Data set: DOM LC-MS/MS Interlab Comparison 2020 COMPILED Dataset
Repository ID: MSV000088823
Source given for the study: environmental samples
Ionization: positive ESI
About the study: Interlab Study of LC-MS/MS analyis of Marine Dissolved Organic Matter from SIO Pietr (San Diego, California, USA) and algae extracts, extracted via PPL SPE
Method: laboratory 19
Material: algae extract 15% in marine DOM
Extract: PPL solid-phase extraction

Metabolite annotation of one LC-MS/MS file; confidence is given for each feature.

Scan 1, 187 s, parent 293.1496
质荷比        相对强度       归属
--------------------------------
124.076    19         C7H10NO+
201.091    20         C13H13O2+ (C2H8N2O2 lost)
202.078    60
216.102    30         C13H14NO2+ (C2H7NO2 lost)
229.133    26         C14H17N2O+ (CH2O2 + H2O lost)
233.092    21         C12H13N2O3+ (C3H8O lost)
233.128    135        C13H17N2O2+ (C2H4O2 lost)
234.112    29         C13H16NO3+ (C2H5NO lost)
243.113    18         C14H15N2O2+ (CH6O2 lost)
247.096    29         C14H15O4+ (CH6N2 lost)
247.144    25         C14H19N2O2+ (CH2O2 lost)
248.128    28         C14H18NO3+ (CH3NO lost)
249.160    20         C14H21N2O2+ (CO2 lost)
257.128    21         C15H17N2O2+ (2 H2O lost)
258.112    19         C15H16NO3+ (H2O + NH3 lost)
261.087    35
261.123    86         C14H17N2O3+ (CH4O lost)
264.123    26         C14H18NO4+ (CH3N lost)
275.103    44
275.139    308        C15H19N2O3+ (H2O lost)
276.123    54         C15H18NO4+ (NH3 lost)
293.149    999        precursor
-> Composition C15H21N2O4+; not identified further.

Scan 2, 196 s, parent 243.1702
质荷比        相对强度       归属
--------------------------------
70.065     80         C4H8N+
86.096     305        C5H12N+
122.096    94         C8H12N+
123.100    177
130.086    999        C6H12NO2+
182.118    53         C10H16NO2+ (C2H7NO lost)
183.121    240
202.078    46
243.170    75         precursor
-> Likely formula C12H22N2O3 ([M+H]+, ion C12H23N2O3+). Class: Carboxylic acids and derivatives.
Structure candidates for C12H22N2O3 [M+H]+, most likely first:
- CCC(C)C(N)C(=O)N1CCCC1C(=O)OC (in silico) (13%)
- something else (87%)

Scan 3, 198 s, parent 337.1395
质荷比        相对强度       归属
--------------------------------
86.096     53         C5H12N+
189.091    43         C12H13O2+
202.078    191
231.102    56         C14H15O3+
245.081    42         C14H13O4+ (C2H8N2O2 lost)
245.117    54         C15H17O3+ (CH4N2O3 lost)
259.108    57         C14H15N2O3+ (C2H6O3 lost)
273.087    45         C14H13N2O4+ (C2H8O2 lost)
273.112    56
277.107    40         C15H17O5+ (CH4N2O lost)
277.118    103        C14H17N2O4+ (C2H4O2 lost)
287.102    97         C15H15N2O4+ (CH6O2 lost)
291.122    56
291.134    74         C15H19N2O4+ (CH2O2 lost)
292.118    44         C15H18NO5+ (CH3NO lost)
305.113    252        C15H17N2O5+ (CH4O lost)
305.149    77
319.117    66
319.129    208        C16H19N2O5+ (H2O lost)
319.165    72
320.113    56         C16H18NO6+ (NH3 lost)
337.139    999        precursor
-> Tentative composition C16H21N2O6+.

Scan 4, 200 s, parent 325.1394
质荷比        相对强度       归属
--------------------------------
124.076    219        C7H10NO+
164.071    133        C9H10NO2+
202.078    304
205.086    116        C12H13O3+
219.102    109        C13H15O3+
230.081    124        C13H12NO3+ (C2H9NO3 lost)
233.092    147        C12H13N2O3+ (C3H8O3 lost)
247.108    201        C13H15N2O3+ (C2H6O3 lost)
248.092    106        C13H14NO4+ (C2H7NO2 lost)
251.139    131        C13H19N2O3+ (C2H2O3 lost)
261.112    132
265.118    148        C13H17N2O4+ (C2H4O2 lost)
275.103    999        C14H15N2O4+ (CH6O2 lost)
279.134    137        C14H19N2O4+ (CH2O2 lost)
280.118    140        C14H18NO5+ (CH3NO lost)
293.113    542        C14H17N2O5+ (CH4O lost)
293.149    132
307.118    149
307.129    473        C15H19N2O5+ (H2O lost)
307.165    211
308.113    191        C15H18NO6+ (NH3 lost)
325.138    877        precursor
-> Composition C15H21N2O6+; not identified further.

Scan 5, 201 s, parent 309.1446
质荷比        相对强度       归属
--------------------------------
84.044     320        C4H6NO+
120.081    999        C8H10N+
131.049    44         C9H7O+
144.066    192        C6H10NO3+
149.060    45         C9H9O2+
150.077    72
166.086    739        C9H12NO2+
186.091    66         C12H12NO+
202.078    103
246.112    69         C14H16NO3+ (CH5NO2 lost)
263.139    96         C14H19N2O3+ (CH2O2 lost)
277.118    42         C14H17N2O4+ (CH4O lost)
291.134    72         C15H19N2O4+ (H2O lost)
292.118    123        C15H18NO5+ (NH3 lost)
309.144    293        precursor
-> Likely formula C15H20N2O5 ([M+H]+, ion C15H21N2O5+). Class: Carboxylic acids and derivatives.
Structure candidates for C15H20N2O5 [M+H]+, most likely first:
- COC(=O)C(N)CCC(=O)NC(Cc1ccccc1)C(=O)O (in silico) (16%)
- something else (84%)

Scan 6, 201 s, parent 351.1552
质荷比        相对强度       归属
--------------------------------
86.096     54         C5H12N+
201.091    54         C13H13O2+
202.078    187
231.102    59         C14H15O3+
245.081    58         C14H13O4+
273.123    66         C15H17N2O3+ (C2H6O3 lost)
275.139    75         C15H19N2O3+ (C2H4O3 lost)
277.118    86         C14H17N2O4+ (C3H6O2 lost)
287.091    56         C16H15O5+ (CH8N2O lost)
287.127    74
291.134    133        C15H19N2O4+ (C2H4O2 lost)
301.118    100        C16H17N2O4+ (CH6O2 lost)
305.102    73         C16H17O6+ (CH6N2 lost)
305.138    54
305.149    78         C16H21N2O4+ (CH2O2 lost)
306.134    55         C16H20NO5+ (CH3NO lost)
319.129    282        C16H19N2O5+ (CH4O lost)
333.108    100
333.133    98
333.144    250        C17H21N2O5+ (H2O lost)
334.129    104        C17H20NO6+ (NH3 lost)
351.155    999        precursor
-> Composition C17H23N2O6+; not identified further.

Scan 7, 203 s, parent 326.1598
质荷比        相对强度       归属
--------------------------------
85.065     54         C5H9O+
88.039     282        C3H6NO2+
114.091    68         C6H12NO+
138.091    46         C8H12NO+
174.091    57         C11H12NO+
175.075    86         C11H11O2+
202.078    165
202.086    53
206.118    62         C12H16NO2+
207.102    110        C12H15O3+
234.112    82         C13H16NO3+ (C3H8O3 lost)
252.123    82         C13H18NO4+ (C3H6O2 lost)
262.107    47         C14H16NO4+ (C2H8O2 lost)
266.102    53         C13H16NO5+ (C3H8O lost)
266.139    170        C14H20NO4+ (C2H4O2 lost)
280.118    55         C14H18NO5+ (C2H6O lost)
294.098    56
294.134    55         C15H20NO5+ (CH4O lost)
308.113    104
308.149    80         C16H22NO5+ (H2O lost)
308.186    79
326.160    999        precursor
-> Composition C16H24NO6+; not identified further.

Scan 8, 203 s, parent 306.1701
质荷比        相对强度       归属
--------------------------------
96.081     82         C6H10N+
126.091    18         C7H12NO+
173.060    11         C11H9O2+
191.070    13         C11H11O3+
202.078    46
205.086    29         C12H13O3+
214.086    13
228.102    14         C14H14NO2+ (C3H10O2 lost)
228.138    47         C15H18NO+ (C2H6O3 lost)
246.112    11         C14H16NO3+ (C3H8O lost)
256.133    77         C16H18NO2+ (CH6O2 lost)
260.164    32         C16H22NO2+ (CH2O2 lost)
262.180    11         C16H24NO2+ (CO2 lost)
274.035    22
274.107    70
274.144    157        C16H20NO3+ (CH4O lost)
275.139    14
288.123    39
288.159    147        C17H22NO3+ (H2O lost)
289.118    12
289.154    21
306.170    999        precursor
-> Likely formula C17H23NO4 ([M+H]+, ion C17H24NO4+).

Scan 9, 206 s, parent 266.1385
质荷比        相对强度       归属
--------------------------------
122.096    75         C8H12N+
182.118    68         C10H16NO2+ (C4H4O2 lost)
202.078    62
206.081    42         C11H12NO3+ (C3H8O lost)
206.117    51         C12H16NO2+ (C2H4O2 lost)
216.102    40         C13H14NO2+ (CH6O2 lost)
220.091    87
228.123    71         C11H18NO4+ (C3H2 lost)
234.076    72
234.112    168        C13H16NO3+ (CH4O lost)
248.092    88
248.128    999        C14H18NO3+ (H2O lost)
266.139    457        precursor
-> Composition C14H20NO4+; not identified further.

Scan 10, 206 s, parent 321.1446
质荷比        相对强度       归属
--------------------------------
122.060    35         C7H8NO+
124.076    55         C7H10NO+
154.086    48         C8H12NO2+
200.092    41         C9H14NO4+
201.091    46         C13H13O2+
202.078    56
215.107    40         C14H15O2+
229.097    32         C13H13N2O2+ (C3H8O3 lost)
233.128    127        C13H17N2O2+ (C3H4O3 lost)
257.117    42
261.112    33         C15H17O4+ (CH4N2O lost)
261.123    92         C14H17N2O3+ (C2H4O2 lost)
275.091    39         C15H15O5+ (CH6N2 lost)
275.127    41
275.139    43         C15H19N2O3+ (CH2O2 lost)
276.123    46         C15H18NO4+ (CH3NO lost)
289.118    84         C15H17N2O4+ (CH4O lost)
303.097    43
303.122    49
303.134    156        C16H19N2O4+ (H2O lost)
304.118    48         C16H18NO5+ (NH3 lost)
321.144    999        precursor
-> Composition C16H21N2O5+; not identified further.

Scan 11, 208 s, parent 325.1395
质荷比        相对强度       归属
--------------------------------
124.076    151        C7H10NO+
201.091    145        C13H13O2+
202.078    224
219.102    189        C13H15O3+
233.128    166        C13H17N2O2+ (C2H4O4 lost)
247.096    159        C14H15O4+ (CH6N2O2 lost)
247.108    169        C13H15N2O3+ (C2H6O3 lost)
261.112    220
265.118    209        C13H17N2O4+ (C2H4O2 lost)
275.103    409        C14H15N2O4+ (CH6O2 lost)
275.139    176
279.123    179
279.134    155        C14H19N2O4+ (CH2O2 lost)
280.118    194        C14H18NO5+ (CH3NO lost)
289.107    142
293.113    511        C14H17N2O5+ (CH4O lost)
293.150    233
307.118    247
307.129    435        C15H19N2O5+ (H2O lost)
307.165    157
308.113    257        C15H18NO6+ (NH3 lost)
325.138    999        precursor
-> Composition C15H21N2O6+; not identified further.

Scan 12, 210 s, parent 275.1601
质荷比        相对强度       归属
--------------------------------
84.044     224        C4H6NO+
86.096     999        C5H12N+
130.050    98         C5H8NO3+
146.118    806        C7H16NO2+
184.133    44         C10H18NO2+ (C2H5NO3 lost)
198.113    56         C10H16NO3+ (C2H7NO2 lost)
202.078    78
212.128    72         C11H18NO3+ (CH5NO2 lost)
258.134    132        C12H20NO5+ (NH3 lost)
275.160    120        precursor
-> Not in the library, but it fragments like gamma-Glutamylleucine (CC(C)CC(N=C(O)CCC(N)C(=O)O)C(=O)O) offset by +14.0157 = +CH2. Ion C12H23N2O5+, neutral C12H22N2O5. Probably one more CH2 (methylated form or homolog); the site is not known.

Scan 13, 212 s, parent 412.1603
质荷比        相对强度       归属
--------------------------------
70.065     295        C4H8N+
127.039    310        C6H7O3+
197.044    315        C9H9O5+
202.078    999
303.122    301        C17H19O5+
317.103    285        C17H17O6+ (C2H9NO3 lost)
331.118    612        C18H19O6+ (CH7NO3 lost)
334.128    408        C17H20NO6+ (C2H6O3 lost)
349.128    477        C18H21O7+ (CH5NO2 lost)
359.112    507        C19H19O7+ (2 H2O + NH3 lost)
359.149    372
362.123    295        C18H20NO7+ (CH6O2 lost)
376.138    290        C19H22NO7+ (2 H2O lost)
377.123    753        C19H21O8+ (H2O + NH3 lost)
377.159    396
380.097    324
380.133    427        C18H22NO8+ (CH4O lost)
394.112    377
394.149    741        C19H24NO8+ (H2O lost)
394.185    325
395.133    672        C19H23O9+ (NH3 lost)
412.160    998        precursor
-> Composition C19H26NO9+; not identified further.

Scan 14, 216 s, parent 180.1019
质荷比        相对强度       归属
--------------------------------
120.081    999        C8H10N+ (C2H4O2 lost)
121.065    71         C8H9O+ (C2H5NO lost)
135.080    51         C9H11O+ (CH3NO lost)
138.091    43         C8H12NO+ (C2H2O lost)
152.071    42         C8H10NO2+ (C2H4 lost)
152.107    54         C9H14NO+ (CO lost)
162.055    57
162.091    49         C10H12NO+ (H2O lost)
163.075    59         C10H11O2+ (NH3 lost)
180.102    548        precursor
-> Composition C10H14NO2+; not identified further.

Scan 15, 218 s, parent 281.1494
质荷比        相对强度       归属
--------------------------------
58.065     42         C3H8N+
74.060     406        C3H8NO+
84.044     82         C4H6NO+
120.081    575        C8H10N+
180.102    999        C10H14NO2+
202.078    92
221.128    142        C12H17N2O2+ (C2H4O2 lost)
249.123    41         C13H17N2O3+ (CH4O lost)
263.139    49         C14H19N2O3+ (H2O lost)
281.150    230        precursor
-> Likely formula C14H20N2O4 ([M+H]+, ion C14H21N2O4+). Class: Carboxylic acids and derivatives.
Structure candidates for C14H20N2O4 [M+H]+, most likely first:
- COC(=O)C(Cc1ccccc1)NC(=O)C(N)C(C)O (in silico) (21%)
- something else (79%)

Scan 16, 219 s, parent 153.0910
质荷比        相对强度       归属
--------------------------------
43.018     228        C2H3O+
55.018     59         C3H3O+ (C6H10O lost)
71.049     44         C4H7O+ (C5H6O lost)
79.054     140        C6H7+ (C3H6O2 lost)
83.049     53         C5H7O+ (C4H6O lost)
83.086     112        C6H11+ (C3H2O2 lost)
93.070     729        C7H9+ (C2H4O2 lost)
95.049     285        C6H7O+ (C3H6O lost)
97.065     54         C6H9O+ (C3H4O lost)
107.085    551        C8H11+ (CH2O2 lost)
111.044    41         C6H7O2+ (C3H6 lost)
111.080    266        C7H11O+ (C2H2O lost)
117.070    51         C9H9+ (2 H2O lost)
125.060    137        C7H9O2+ (C2H4 lost)
135.080    999        C9H11O+ (H2O lost)
153.091    858        precursor
-> Composition C9H13O2+; not identified further.

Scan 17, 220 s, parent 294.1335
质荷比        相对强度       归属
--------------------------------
86.096     56         C5H12N+
124.076    68         C7H10NO+
165.066    55
188.071    76         C11H10NO2+
202.078    94
202.086    57
207.099    33
216.102    52         C13H14NO2+ (C2H6O3 lost)
220.097    41         C12H14NO3+ (C3H6O2 lost)
230.081    69         C13H12NO3+ (C2H8O2 lost)
234.112    109        C13H16NO3+ (C2H4O2 lost)
244.097    38         C14H14NO3+ (CH6O2 lost)
248.092    44         C13H14NO4+ (C2H6O lost)
248.128    79         C14H18NO3+ (CH2O2 lost)
258.206    39
262.107    644        C14H16NO4+ (CH4O lost)
262.144    67
276.087    81
276.123    156        C15H18NO4+ (H2O lost)
276.159    66
276.196    84
294.134    999        precursor
-> Composition C15H20NO5+; not identified further.

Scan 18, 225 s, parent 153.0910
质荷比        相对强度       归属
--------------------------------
43.018     171        C2H3O+
55.018     49         C3H3O+ (C6H10O lost)
55.054     51         C4H7+ (C5H6O2 lost)
67.054     59         C5H7+ (C4H6O2 lost)
71.049     48         C4H7O+ (C5H6O lost)
79.054     211        C6H7+ (C3H6O2 lost)
81.070     106        C6H9+ (C3H4O2 lost)
83.049     56         C5H7O+ (C4H6O lost)
83.086     48         C6H11+ (C3H2O2 lost)
91.054     61         C7H7+ (C2H6O2 lost)
93.070     761        C7H9+ (C2H4O2 lost)
95.049     265        C6H7O+ (C3H6O lost)
97.065     56         C6H9O+ (C3H4O lost)
107.085    673        C8H11+ (CH2O2 lost)
109.065    73         C7H9O+ (C2H4O lost)
109.101    41         C8H13+ (CO2 lost)
111.044    84         C6H7O2+ (C3H6 lost)
111.080    385        C7H11O+ (C2H2O lost)
125.060    104        C7H9O2+ (C2H4 lost)
125.096    353        C8H13O+ (CO lost)
135.080    690        C9H11O+ (H2O lost)
153.091    999        precursor
-> Composition C9H13O2+; not identified further.

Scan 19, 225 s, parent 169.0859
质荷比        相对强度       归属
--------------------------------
43.018     131        C2H3O+
67.054     49         C5H7+
79.054     100        C6H7+ (C3H6O3 lost)
81.070     383        C6H9+ (C3H4O3 lost)
83.086     46         C6H11+ (C3H2O3 lost)
95.049     615        C6H7O+ (C3H6O2 lost)
95.085     317        C7H11+ (C2H2O3 lost)
97.101     51         C7H13+ (C2O3 lost)
105.070    65         C8H9+ (CH2O2 + H2O lost)
107.085    76         C8H11+ (CH2O3 lost)
109.065    999        C7H9O+ (C2H4O2 lost)
109.101    64
111.044    173        C6H7O2+ (C3H6O lost)
111.080    52         C7H11O+ (C2H2O2 lost)
123.080    717
125.096    56         C8H13O+ (CO2 lost)
127.075    92         C7H11O2+ (C2H2O lost)
137.060    43         C8H9O2+ (CH4O lost)
141.091    68         C8H13O2+ (CO lost)
151.039    40
151.075    209        C9H11O2+ (H2O lost)
169.086    401        precursor
-> Composition C9H13O3+; not identified further.

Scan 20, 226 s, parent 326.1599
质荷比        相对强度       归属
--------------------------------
80.049     184        C5H6N+
95.086     147        C7H11+
133.101    94         C10H13+
140.071    121        C7H10NO2+
161.096    127        C11H13O+
166.086    133        C9H12NO2+
175.112    158        C12H15O+
202.078    259
202.123    180        C13H16NO+
203.107    121        C13H15O2+
205.122    88         C13H17O2+
207.138    173        C13H19O2+
220.133    89         C13H18NO2+
248.128    129        C14H18NO3+ (C2H6O3 lost)
262.144    168        C15H20NO3+ (CH2O2 + H2O lost)
280.118    81
280.154    969        C15H22NO4+ (CH2O2 lost)
294.097    91
294.134    98         C15H20NO5+ (CH4O lost)
308.113    129
308.149    157        C16H22NO5+ (H2O lost)
326.160    999        precursor
-> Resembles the [M+H]+ spectrum of 3-Pyrrolidineacetic acid, 2-carboxy-4-[(1Z,3E,5R)-5-carboxy-1-methyl-1,3-hexadien-1-yl]-, (2S,3S,4S)- (CC(=CC=CC(C)C(=O)O)C1CNC(C(=O)O)C1CC(=O)O, m/z 312.1442); the precursor differs by +CH2. Ion C16H24NO6+, neutral C16H23NO6. Treat the relationship as a lead only.

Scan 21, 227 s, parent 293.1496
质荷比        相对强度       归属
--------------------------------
124.076    67         C7H10NO+
163.087    651        C9H11N2O+
173.096    68         C12H13O+
187.075    65         C12H11O2+
201.091    71         C13H13O2+ (C2H8N2O2 lost)
202.078    145
216.102    70         C13H14NO2+ (C2H7NO2 lost)
230.117    64         C14H16NO2+ (CH5NO2 lost)
233.081    65         C13H13O4+ (C2H8N2 lost)
233.128    72         C13H17N2O2+ (C2H4O2 lost)
247.096    97         C14H15O4+ (CH6N2 lost)
247.133    74
247.144    80         C14H19N2O2+ (CH2O2 lost)
248.128    109        C14H18NO3+ (CH3NO lost)
258.112    93         C15H16NO3+ (H2O + NH3 lost)
261.123    379        C14H17N2O3+ (CH4O lost)
261.160    143
262.107    84         C14H16NO4+ (CH5N lost)
275.128    67
275.139    308        C15H19N2O3+ (H2O lost)
276.123    117        C15H18NO4+ (NH3 lost)
293.149    999        precursor
-> Composition C15H21N2O4+; not identified further.

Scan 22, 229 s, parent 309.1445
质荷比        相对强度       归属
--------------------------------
84.044     132        C4H6NO+
86.096     244        C5H12N+
120.081    502        C8H10N+
121.084    438
138.091    215        C8H12NO+
180.102    280        C10H14NO2+
181.105    451
202.078    348
204.102    353        C12H14NO2+
218.118    223        C13H16NO2+ (C2H5NO3 lost)
232.097    615        C13H14NO3+ (C2H7NO2 lost)
246.112    507        C14H16NO3+ (CH5NO2 lost)
250.107    270        C13H16NO4+ (C2H5NO lost)
260.092    161        C14H14NO4+ (CH7NO lost)
264.123    440        C14H18NO4+ (CH3NO lost)
274.107    151        C15H16NO4+ (H2O + NH3 lost)
278.102    539        C14H16NO5+ (CH5N lost)
278.139    214
278.175    133
292.118    999        C15H18NO5+ (NH3 lost)
292.154    252
292.191    140
-> Composition C15H21N2O5+; not identified further.

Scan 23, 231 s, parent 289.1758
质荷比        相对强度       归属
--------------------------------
84.044     251        C4H6NO+
86.096     999        C5H12N+
144.066    158        C6H10NO3+
146.118    738        C7H16NO2+
202.078    46
212.128    101        C11H18NO3+ (C2H7NO2 lost)
272.149    132        C13H22NO5+ (NH3 lost)
289.176    105        precursor
-> Likely formula C13H24N2O5 ([M+H]+, ion C13H25N2O5+). Class: Carboxylic acids and derivatives.
Structure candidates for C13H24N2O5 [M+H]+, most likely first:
- COC(=O)C(N)CCC(=O)NC(CC(C)C)C(=O)OC (in silico) (13%)
- something else (87%)

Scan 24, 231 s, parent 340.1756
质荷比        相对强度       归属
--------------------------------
80.049     65         C5H6N+
88.039     453        C3H6NO2+
95.085     99         C7H11+
140.071    57         C7H10NO2+
166.123    112        C10H16NO+
175.112    76         C12H15O+
202.078    175
203.107    146        C13H15O2+
208.133    63         C12H18NO2+
220.097    62         C12H14NO3+
226.144    118        C12H20NO3+
234.112    57         C13H16NO3+
262.107    73         C14H16NO4+ (C3H10O2 lost)
266.139    110        C14H20NO4+ (C3H6O2 lost)
280.154    144        C15H22NO4+ (C2H4O2 lost)
290.102    54
294.134    62         C15H20NO5+ (C2H6O lost)
294.170    335        C16H24NO4+ (CH2O2 lost)
308.113    128
322.128    143
322.165    94         C17H24NO5+ (H2O lost)
340.176    999        precursor
-> Likely formula C17H25NO6 ([M+H]+, ion C17H26NO6+).

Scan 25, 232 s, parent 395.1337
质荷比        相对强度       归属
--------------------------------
202.078    853
229.086    258        C14H13O3+
243.102    230        C15H15O3+
271.097    287        C16H15O4+
285.112    257        C17H17O4+
289.107    357        C16H17O5+
299.091    229        C17H15O5+ (C2H8O4 lost)
303.123    287        C17H19O5+ (C2H4O4 lost)
313.107    208        C18H17O5+ (CH6O4 lost)
317.102    330        C17H17O6+ (C2H6O3 lost)
331.118    444        C18H19O6+ (CH2O2 + H2O lost)
335.112    236        C17H19O7+ (C2H4O2 lost)
349.128    271        C18H21O7+ (CH2O2 lost)
359.112    319        C19H19O7+ (2 H2O lost)
359.149    214
363.118    409
363.155    349
377.123    411        C19H21O8+ (H2O lost)
377.135    293
377.157    224
377.171    326
395.132    999        precursor
-> Likely formula C19H22O9 ([M+H]+, ion C19H23O9+).
